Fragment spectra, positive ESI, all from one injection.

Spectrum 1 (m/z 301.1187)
167.0727 3
183.0914 3
184.1006 3
197.0699 3
199.0860 3
199.1226 6 C13H15N2+ (loss of C3H2O4)
210.0924 5 C14H12NO+ (loss of C2H5NO3)
211.0856 6 C13H11N2O+ (loss of C3H6O3)
212.0966 9
213.1030 3
225.0656 3
226.0762 2
227.0817 5 C13H11N2O2+ (loss of C3H6O2)
227.1178 26 C14H15N2O+ (loss of C2H2O3)
228.1285 2
239.0800 3
240.0899 12 C14H12N2O2+•
241.0967 5 C14H13N2O2+ (loss of C2H4O2)
255.1129 100 C15H15N2O2+ (loss of CH2O2)
257.1287 3
283.1081 12 C16H15N2O3+ (loss of H2O)
301.1188 59 precursor
Annotation: Ion formula C16H17N2O4+; adduct and structure open. May be an in-source fragment. Estimated probability 1.00. Elutes at 0.4 min.

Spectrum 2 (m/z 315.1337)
167.0729 3 C12H9N+•
186.1053 4
199.1232 5 C13H15N2+ (loss of C4H4O4)
210.0899 4 C11H14O4+•
211.0864 4 C13H11N2O+ (loss of C4H8O3)
212.0929 8 C10H14NO4+ (loss of C7H5N)
225.1042 3
227.1170 32 C14H15N2O+ (loss of C3H4O3)
237.1006 4 C12H15NO4+•
240.0873 5
241.1337 7 C15H17N2O+ (loss of C2H2O3)
251.1238 4
253.1060 5
253.1363 7
255.1115 26 C15H15N2O2+ (loss of C2H4O2)
269.1302 27 C16H17N2O2+ (loss of CH2O2)
270.1122 4 C16H16NO3+ (loss of CH3NO)
272.1194 4
287.1382 20 C16H19N2O3+ (loss of CO)
297.1254 24 C17H17N2O3+ (loss of H2O)
298.1105 3
315.1339 100 precursor
Annotation: Ion formula C17H19N2O4+; adduct and structure open. Likely class: Tetrapyrroles and derivatives. May be an in-source fragment. Estimated probability 1.00. Elutes at 0.4 min.

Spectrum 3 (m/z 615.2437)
241.0957 2
255.1125 3 C15H15N2O2+
283.1073 2 C16H15N2O3+
287.1383 3 C16H19N2O3+
297.1256 5 C20H15N3+•
299.1390 8 C17H19N2O3+
301.1178 4 C16H17N2O4+
315.1340 12 C17H19N2O4+
317.1104 3 C11H17N4O7+
327.1347 2
329.1158 3
368.9504 2
409.1397 2 C22H21N2O6+
427.1476 2
472.9431 2
524.2072 8 C32H30NO6+ (loss of CH5N3O2)
532.9703 2
533.0991 2
542.2163 2 C32H32NO7+ (loss of CH3N3O)
579.2227 2 C33H31N4O6+ (loss of 2 H2O)
597.2326 40 C33H33N4O7+ (loss of H2O)
615.2441 100 precursor
Annotation: Ion C33H35N4O8+, likely [M+H]+ of C33H34N4O8; structure open. Estimated probability 0.92. Elutes at 0.4 min.

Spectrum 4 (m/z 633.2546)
255.1131 4 C15H15N2O2+
283.1103 4
285.1224 2 C16H17N2O3+
297.1235 1 C17H17N2O3+
299.1394 11 C17H19N2O3+
301.1178 12 C16H17N2O4+
303.1346 2 C16H19N2O4+
304.9689 1
315.1329 4 C17H19N2O4+
316.1194 1 C17H18NO5+
317.1125 2 C16H17N2O5+
319.1294 1 C16H19N2O5+
333.1446 14 C17H21N2O5+
425.1306 1 C17H21N4O9+
427.1551 1 C27H23O5+
443.1455 2 C22H23N2O8+ (loss of C11H14N2O)
515.2287 1
597.2332 3 C33H33N4O7+ (loss of 2 H2O)
615.2415 4
616.2507 1
631.2600 1
633.2549 100 precursor
Annotation: Ion C33H37N4O9+, likely [M+H]+ of C33H36N4O9; structure open. Likely class: Tetrapyrroles and derivatives. Estimated probability 0.91. Elutes at 0.4 min.

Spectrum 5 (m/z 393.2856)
57.0741 2
126.0554 1
208.1440 1
209.1284 6 C11H17N2O2+ (loss of C10H20N2O)
210.1114 1
218.1286 3
219.1123 1
275.1754 5 C16H23N2O2+ (loss of C5H14N2O)
292.2021 9 C16H26N3O2+ (loss of C5H11NO)
293.1862 10 C16H25N2O3+ (loss of C5H12N2)
302.1864 14 C19H26O3+•
358.2490 4
375.0749 5
376.2598 100 C21H34N3O3+ (loss of NH3)
376.9144 4
377.0807 19
377.2543 9 C20H33N4O3+ (loss of CH4)
377.3775 10
377.6885 4
377.8293 2
378.0116 1
393.2861 8 precursor
Annotation: Ion formula C21H37N4O3+; adduct and structure open. Likely class: Benzene and substituted derivatives. Estimated probability 0.97. Elutes at 0.6 min.

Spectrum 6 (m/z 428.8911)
75.0023 3
80.9763 2
98.9860 44
110.9777 1
137.0012 1
172.9768 1
208.9534 55 C3H8Cl2O4P+
318.9225 58
428.8907 100 precursor
Annotation: Ion C9H16Cl6O4P+, likely [M+H]+ of C9H15Cl6O4P; structure open. Likely class: Organic phosphoric acids and derivatives. Estimated probability 1.00. Elutes at 0.8 min.
Ranked candidates for C9H15Cl6O4P [M+H]+: Tris(1,3-dichloro-2-propyl) phosphate, O=P(OC(CCl)CCl)(OC(CCl)CCl)OC(CCl)CCl 0.11 | none of these 0.89

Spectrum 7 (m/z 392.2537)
57.0734 5
57.0860 1
116.9672 2
149.0241 1
195.0364 3
196.0409 1
207.1127 7 C11H15N2O2+ (loss of C10H19NO2)
224.1378 7
224.1599 1
289.1787 1
290.1838 2
291.1841 1
307.1948 2
308.1953 52 C16H26N3O3+ (loss of C5H8O)
310.0036 1
318.1848 1
333.2069 2
356.2732 1
374.2429 34 C21H32N3O3+ (loss of H2O)
374.9882 2
375.2422 1
392.2543 100 precursor
Annotation: Ion C21H34N3O4+, likely [M+H]+ of C21H33N3O4; structure open. Estimated probability 0.96. Elutes at 0.8 min.
Ranked candidates for C21H33N3O4 [M+H]+: CC(C)(C)C(=O)Nc1cc(NC(=O)C(C)(C)C)c(O)c(NC(=O)C(C)(C)C)c1 (in silico) 0.04 | CC(C)CC(=O)Nc1cc(NC(=O)CC(C)C)c(O)c(NC(=O)CC(C)C)c1 (in silico) 0.04 | CCCCC(=O)Nc1cc(NC(=O)CCCC)c(O)c(NC(=O)CCCC)c1 (in silico) 0.03 | none of these 0.89

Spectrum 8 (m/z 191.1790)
55.0595 9
59.0551 3
77.0417 8
79.0571 13
83.0889 5
91.0549 24 C7H7+ (loss of C7H16)
93.0733 10
95.0884 3
104.0634 3
105.0705 17 C8H9+ (loss of C6H14)
107.0864 20 C8H11+ (loss of C6H12)
118.0815 3
119.0857 26 C9H11+ (loss of C5H12)
120.0970 3
121.1020 20 C9H13+ (loss of C5H10)
121.1124 6
133.1007 20 C10H13+ (loss of C4H10)
133.1150 4
135.1169 100 C10H15+ (loss of C4H8)
147.1163 3
149.1326 13 C11H17+ (loss of C3H6)
191.1790 59 precursor
Annotation: Ion formula C14H23+; adduct and structure open. Estimated probability 1.00. Elutes at 0.9 min.

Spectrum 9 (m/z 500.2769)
184.0723 2
359.2596 19 C23H35O3+ (loss of C2H8NO4P)
359.2831 5 C23H37NO2+•
441.9918 3
456.1877 25
482.2695 6 C25H41NO6P+ (loss of H2O)
500.2735 100 precursor
Annotation: The ion is best explained as C25H43NO7P+. Elutes at 1.1 min.

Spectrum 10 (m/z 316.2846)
55.0573 3
57.0732 8
69.0802 3
71.0894 3
81.0712 5
95.0867 5
109.1008 3
111.1170 3
123.1168 4 C9H15+ (loss of C9H23NO3)
133.1020 6 C10H13+ (loss of C8H25NO3)
141.1282 6 C9H17O+ (loss of C9H21NO2)
151.1505 3
155.1431 5 C10H19O+ (loss of C8H19NO2)
161.1333 3
167.1440 3
235.2425 4
245.2293 10
253.2481 3
256.9655 10
263.2371 15 C18H31O+ (loss of 2 H2O + NH3)
281.2474 100 C18H33O2+ (loss of H2O + NH3)
299.2586 46 C18H35O3+ (loss of NH3)
Annotation: Ion C18H38NO3+, likely [M+NH4]+ of C18H34O3; structure open. Likely class: Fatty Acyls. Estimated probability 0.97. Elutes at 1.1 min.
Ranked candidates for C18H34O3 [M+NH4]+: 10-Oxooctadecanoic acid, CCCCCCCCC(=O)CCCCCCCCC(=O)O 0.19 | FA 18:1+1O, CCCCCCCCC1OC1CCCCCCCC(=O)O 0.13 | 9-Oxooctadecanoic acid, CCCCCCCCCC(=O)CCCCCCCC(=O)O 0.10 | 8-oxo-octadecanoic acid, CCCCCCCCCCC(=O)CCCCCCC(=O)O 0.03 | 12-Oxooctadecanoic acid, CCCCCCC(=O)CCCCCCCCCCC(=O)O 0.03 | none of these 0.52

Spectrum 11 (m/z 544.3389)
86.0988 2
104.1087 10
125.0000 3 C2H6O4P+
166.0626 1
184.0736 42 C5H15NO4P+
258.1093 1
485.2516 1
526.3287 16 C28H49NO6P+ (loss of H2O)
542.6214 2
544.3389 100 precursor
Annotation: Ion C28H51NO7P+, likely [M+H]+ of C28H50NO7P; structure open. Likely class: Glycerophospholipids. Estimated probability 1.00. Elutes at 1.3 min.

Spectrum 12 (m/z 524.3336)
86.0975 3
104.1070 1
125.0007 8 C2H6O4P+
166.0699 1
184.0738 100 C5H15NO4P+
184.1680 2
185.0769 25
185.0991 1
186.0791 13
282.0156 2
506.3524 12
Annotation: Ion C25H51NO8P+, likely [M+H]+ of C25H50NO8P; structure open. Likely class: Glycerophospholipids. Estimated probability 0.97. Elutes at 1.6 min.

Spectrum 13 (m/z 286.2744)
57.0735 4
71.0884 1
71.0967 1
72.0502 1
233.1881 1
240.2740 3
251.2030 8
258.2784 54 C16H36NO+ (loss of CO)
268.2642 28 C17H34NO+ (loss of H2O)
269.2144 8
286.2742 100 precursor
Annotation: Ion C17H36NO2+, likely [M+H]+ of C17H35NO2; structure open. Estimated probability 0.92. Elutes at 1.9 min.

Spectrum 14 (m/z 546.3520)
86.0990 1
104.1081 3
146.9817 7 C2H5NaO4P+
285.2816 1
341.3047 10 C21H41O3+
341.3280 1
443.2584 1
486.1651 1
487.2340 1
487.2767 44
528.4377 1
544.6260 1
546.3516 100 precursor
Annotation: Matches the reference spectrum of LPC 18:0: C26H54NO7P, ion [M+Na]+. Class: lysophosphatidylcholine. Elutes at 2.2 min.

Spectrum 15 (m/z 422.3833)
57.0748 2
71.0885 8
85.1009 1
89.0620 9
133.0828 13
151.0992 21
184.0726 3
195.0326 5
257.2441 8
318.2758 4
319.2855 100 C18H39O4+ (loss of C5H13NO)
319.9188 4
321.2074 3
405.3401 3
405.3587 20 C23H49O5+ (loss of NH3)
422.3804 22 precursor
Annotation: Ion C23H52NO5+, likely [M+NH4]+ of C23H48O5; structure open. Likely class: Organooxygen compounds. Estimated probability 0.97. Elutes at 2.8 min.

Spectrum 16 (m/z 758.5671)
184.0722 27 C9H12O4+•
195.0452 4 C13H7O2+
491.3770 4
663.4741 4 C39H68O6P+ (loss of C3H13NO2)
758.5660 100 precursor
Annotation: Ion formula C42H81NO8P+; adduct and structure open. Likely class: Glycerophospholipids. Estimated probability 0.95. Elutes at 2.9 min.

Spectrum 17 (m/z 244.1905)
55.0576 12
55.0662 10
69.0726 8
81.0738 15
83.0860 14 C6H11+ (loss of C7H15NO3)
93.0722 10
95.0875 15
97.1020 12 C7H13+ (loss of C6H13NO3)
107.0882 9
111.1179 7 C8H15+ (loss of C5H11NO3)
121.1016 28 C9H13+ (loss of C4H13NO3)
124.0230 13
125.0992 14
143.0594 11
163.1478 48 C12H19+ (loss of CH7NO3)
181.1595 53 C12H21O+ (loss of CH5NO2)
184.0800 10
198.1862 7 C12H24NO+ (loss of CH2O2)
226.1812 23 C13H24NO2+ (loss of H2O)
227.0916 8
227.1644 86 C13H23O3+ (loss of NH3)
244.1906 100 precursor
Annotation: Ion formula C13H26NO3+; adduct and structure open. Estimated probability 1.00. Elutes at 3.3 min.
Ranked candidates for C13H25NO3 [M+H]+: 13-amino-13-oxotridecanoic acid, NC(=O)CCCCCCCCCCCC(=O)O (in silico) 0.11 | none of these 0.89

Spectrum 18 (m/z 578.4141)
86.0977 2
104.1074 5 C5H14NO+
181.0200 2
184.0721 23 C9H12O4+•
518.2583 1
560.4009 2
560.4241 3
560.4672 14
560.4949 2
578.4153 100 precursor
Annotation: lysophosphatidylcholine; LPC 22:1; C30H60NO7P; [M+H]+. The chain is known only by its carbons and double bonds. Elutes at 3.4 min.

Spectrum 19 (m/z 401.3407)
95.0858 1 C7H11+
97.0648 1 C6H9O+
121.0668 1
133.0995 2
135.1162 1 C10H15+
145.1027 1
149.0939 2
157.1063 1
159.1168 1 C12H15+
163.1119 1 C11H15O+
175.1106 2
177.1272 3 C12H17O+
193.1958 1 C14H25+
213.1624 1
215.1425 1 C15H19O+ (loss of C12H26O)
257.1900 2 C18H25O+ (loss of C9H20O)
271.2069 1 C19H27O+ (loss of C8H18O)
287.2699 1
289.0663 2
365.3193 4 C27H41+ (loss of 2 H2O)
383.3300 16 C27H43O+ (loss of H2O)
401.3402 100 precursor
Annotation: Ion formula C27H45O2+; adduct and structure open. Likely class: Steroids and steroid derivatives. Estimated probability 1.00. Elutes at 3.7 min.
Ranked candidates for C27H44O2 [M+H]+: alfacalcidol, C=C1C(=CC=C2CCCC3(C)C2CCC3C(C)CCCC(C)C)CC(O)CC1O 0.27 | 7alpha-Hydroxy-4-cholesten-3-one, CC(C)CCCC(C)C1CCC2C3C(O)C=C4CC(=O)CCC4(C)C3CCC12C 0.09 | Calcidiol, C=C1CCC(O)CC1=CC=C1CCCC2(C)C1CCC2C(C)CCCC(C)(C)O 0.05 | none of these 0.59

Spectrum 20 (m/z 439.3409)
81.0734 4
83.0870 5
85.1019 5 C6H13+
95.0885 8
97.1032 6
139.1471 5
141.0902 5 C8H13O2+
149.1317 6 C11H17+
189.1623 5
191.1776 6
203.1803 7 C15H23+
315.3043 27 C23H39+ (loss of C3H8O5)
317.3188 11 C23H41+ (loss of C3H6O5)
333.3162 51 C23H41O+ (loss of C3H6O4)
335.3358 7
351.3246 47 C23H43O2+ (loss of C3H4O3)
361.3112 23 C24H41O2+ (loss of C2H6O3)
377.3431 7 C25H45O2+ (loss of CH2O3)
379.3219 12 C24H43O3+ (loss of C2H4O2)
395.3519 17 C25H47O3+ (loss of CO2)
421.3319 10 C26H45O4+ (loss of H2O)
439.3417 100 precursor
Annotation: Ion formula C26H47O5+; adduct and structure open. Estimated probability 0.93. Elutes at 4.0 min.

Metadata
Organism listed for the study: Homo sapiens/Rattus norvegicus
Study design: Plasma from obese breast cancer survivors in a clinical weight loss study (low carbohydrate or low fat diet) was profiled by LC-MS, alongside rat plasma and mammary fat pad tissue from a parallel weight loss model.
Method: QTOF positive mode
Data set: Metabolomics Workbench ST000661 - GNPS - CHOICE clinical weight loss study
